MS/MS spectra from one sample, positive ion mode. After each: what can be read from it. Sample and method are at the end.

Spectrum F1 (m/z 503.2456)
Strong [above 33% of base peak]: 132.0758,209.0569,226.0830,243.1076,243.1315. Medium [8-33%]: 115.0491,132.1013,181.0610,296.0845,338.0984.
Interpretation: Likely formula C20H34N6O9 ([M+H]+, ion C20H35N6O9+). Likely class: Polypeptides. Elutes at 1.1 min.
Assigned peaks: 115.0491: C4H7N2O2+; 132.0758: C4H10N3O2+; 132.1013: C6H14NO2+; 181.0610: C8H9N2O3+; 243.1315: C11H19N2O4+
Chance of each structure for C20H34N6O9 [M+H]+: 8% CC(C)CC(NC(=O)C(CCC(=O)O)NC(=O)C(CCC(N)=O)NC(=O)C(N)CC(N)=O)C(=O)O (in silico); 3% CCC(C)C(NC(=O)C(CCC(=O)O)NC(=O)C(CCC(N)=O)NC(=O)C(N)CC(N)=O)C(=O)O (in silico); 89% not listed

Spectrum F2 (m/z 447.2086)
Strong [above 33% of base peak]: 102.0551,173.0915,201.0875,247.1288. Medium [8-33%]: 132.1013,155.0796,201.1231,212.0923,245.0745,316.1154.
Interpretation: Likely formula C18H30N4O9 ([M+H]+, ion C18H31N4O9+). Likely class: Polypeptides. Elutes at 1.3 min.
Assigned peaks: 102.0551: C4H8NO2+; 132.1013: C6H14NO2+; 155.0796: C7H11N2O2+; 173.0915: C7H13N2O3+; 201.0875: C8H13N2O4+; 201.1231: C9H17N2O3+; 212.0923: C10H14NO4+; 245.0745: C9H13N2O6+; 247.1288: C10H19N2O5+; 316.1154: C17H18NO5+
Chance of each structure for C18H30N4O9 [M+H]+: 10% CC(C)CC(NC(=O)C(CC(=O)O)NC(=O)C(CCC(=O)O)NC(=O)C(C)N)C(=O)O (in silico); 3% CCC(C)C(NC(=O)C(CC(=O)O)NC(=O)C(CCC(=O)O)NC(=O)C(C)N)C(=O)O (in silico); 87% not listed

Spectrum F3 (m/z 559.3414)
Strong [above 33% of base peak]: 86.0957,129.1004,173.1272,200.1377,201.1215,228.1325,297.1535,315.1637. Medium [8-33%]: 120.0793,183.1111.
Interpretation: Likely formula C25H46N6O8 ([M+H]+, ion C25H47N6O8+). Elutes at 3.4 min.
Assigned peaks: 86.0957: C5H12N+; 173.1272: C8H17N2O2+; 183.1111: C9H15N2O2+; 200.1377: C9H18N3O2+; 201.1215: C9H17N2O3+; 228.1325: C10H18N3O3+; 315.1637: C13H23N4O5+

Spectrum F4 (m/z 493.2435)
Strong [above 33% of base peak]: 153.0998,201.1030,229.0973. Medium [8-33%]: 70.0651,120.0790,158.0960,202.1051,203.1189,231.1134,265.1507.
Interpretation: Likely formula C24H36N4O5S ([M+H]+, ion C24H37N4O5S+). Elutes at 3.5 min.
Assigned peaks: 70.0651: C4H8N+; 158.0960: C11H12N+; 203.1189: C9H19N2OS+
Chance of each structure for C24H36N4O5S [M+H]+: 23% CSCCC(NC(=O)C1CCCN1)C(=O)NC(C(=O)NC(Cc1ccccc1)C(=O)O)C(C)C (in silico); 77% not listed

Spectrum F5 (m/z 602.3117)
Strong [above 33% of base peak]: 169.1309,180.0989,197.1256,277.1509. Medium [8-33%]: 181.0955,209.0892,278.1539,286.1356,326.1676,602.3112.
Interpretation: Likely formula C30H43N5O8 ([M+H]+, ion C30H44N5O8+). Elutes at 3.6 min.
Assigned peaks: 181.0955: C9H13N2O2+; 602.3112: C30H44N5O8+ precursor
Chance of each structure for C30H43N5O8 [M+H]+: 22% COC(=O)C(Cc1ccccc1)NC(=O)C1CCCN1C(=O)C(CCC(=O)O)NC(=O)C(NC(=O)C1CCCN1)C(C)C (in silico); 78% not listed

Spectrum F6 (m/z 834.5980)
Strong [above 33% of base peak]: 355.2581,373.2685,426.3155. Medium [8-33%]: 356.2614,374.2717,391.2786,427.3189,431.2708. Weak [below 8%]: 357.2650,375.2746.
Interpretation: The ion is C48H84NO10+. Likely class: Steroids and steroid derivatives. Elutes at 5.2 min.
Assigned peaks: 355.2581: C24H35O2+; 373.2685: C24H37O3+; 391.2786: C24H39O4+; 431.2708: C33H35+

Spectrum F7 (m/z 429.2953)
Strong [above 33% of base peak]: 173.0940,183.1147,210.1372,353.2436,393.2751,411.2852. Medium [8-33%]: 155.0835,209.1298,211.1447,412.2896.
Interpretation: The ion is C27H41O4+. Likely class: Steroids and steroid derivatives. Elutes at 6.4 min.
Assigned peaks: 155.0835: C12H11+; 173.0940: C12H13O+; 183.1147: C14H15+; 209.1298: C16H17+; 353.2436: C24H33O2+ (loss of C3H8O2); 393.2751: C27H37O2+ (loss of 2 H2O); 411.2852: C27H39O3+ (loss of H2O)

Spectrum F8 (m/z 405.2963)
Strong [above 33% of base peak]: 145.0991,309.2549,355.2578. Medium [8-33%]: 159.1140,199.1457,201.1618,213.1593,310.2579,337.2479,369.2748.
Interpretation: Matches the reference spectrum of methyl (3alpha)-3-hydroxy-12-oxocholan-24-oate. Formula C25H40O4, ion [M+H]+, structure COC(=O)CCC(C)C1CCC2C3CCC4CC(O)CCC4(C)C3CC(=O)C12C. Elutes at 6.6 min.
Assigned peaks: 145.0991: C11H13+; 199.1457: C15H19+; 201.1618: C15H21+; 309.2549: C23H33+ (loss of C2H8O4); 337.2479: C24H33O+ (loss of CH8O3); 355.2578: C24H35O2+ (loss of CH6O2); 369.2748: C25H37O2+ (loss of 2 H2O)

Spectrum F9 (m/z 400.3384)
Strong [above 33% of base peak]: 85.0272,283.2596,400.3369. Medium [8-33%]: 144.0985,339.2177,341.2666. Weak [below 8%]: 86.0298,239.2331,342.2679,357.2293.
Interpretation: The ion is C23H46NO4+. Elutes at 7.0 min.
Assigned peaks: 85.0272: C4H5O2+; 283.2596: C18H35O2+; 341.2666: C20H37O4+ (loss of C3H9N); 400.3369: C23H46NO4+ precursor

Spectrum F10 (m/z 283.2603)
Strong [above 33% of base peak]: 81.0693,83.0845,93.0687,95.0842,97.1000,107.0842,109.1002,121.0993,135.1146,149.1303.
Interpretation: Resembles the [M+H]+ spectrum of Lactobacillic acid (CCCCCCC1CC1CCCCCCCCCC(=O)O, m/z 297.2788); the precursor differs by -CH2. Likely C18H34O2, observed as [M+H]+. Probably one CH2 fewer (demethylated form or lower homolog); the site is not known. The link is tentative. Elutes at 7.2 min.
Assigned peaks: 81.0693: C6H9+; 83.0845: C6H11+; 93.0687: C7H9+; 95.0842: C7H11+; 97.1000: C7H13+; 107.0842: C8H11+; 109.1002: C8H13+; 121.0993: C9H13+; 135.1146: C10H15+; 149.1303: C11H17+

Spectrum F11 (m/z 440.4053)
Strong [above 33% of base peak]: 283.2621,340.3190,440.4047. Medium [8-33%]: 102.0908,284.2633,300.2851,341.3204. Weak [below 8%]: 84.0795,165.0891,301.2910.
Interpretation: Likely formula C27H53NO3 ([M+H]+, ion C27H54NO3+). Elutes at 7.5 min.
Assigned peaks: 84.0795: C5H10N+; 102.0908: C5H12NO+; 165.0891: C10H13O2+; 283.2621: C18H35O2+; 340.3190: C21H42NO2+; 440.4047: C27H54NO3+ precursor
Chance of each structure for C27H53NO3 [M+H]+: 21% CCCCCCCCCCCCCCCC(=O)OCCN1C(C)(C)CC(O)CC1(C)C (in silico); 79% not listed

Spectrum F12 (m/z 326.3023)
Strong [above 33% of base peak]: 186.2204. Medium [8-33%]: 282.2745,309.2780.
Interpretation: The ion is C20H40NO2+. Elutes at 7.7 min.
Assigned peaks: 186.2204: C12H28N+; 309.2780: C20H37O2+ (loss of NH3)

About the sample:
Sample origin: Mus musculus
Mass spectrometer: impact
Method: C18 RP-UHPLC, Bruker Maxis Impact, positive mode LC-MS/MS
Keywords: GNPS, Metabolomics, mus musculus
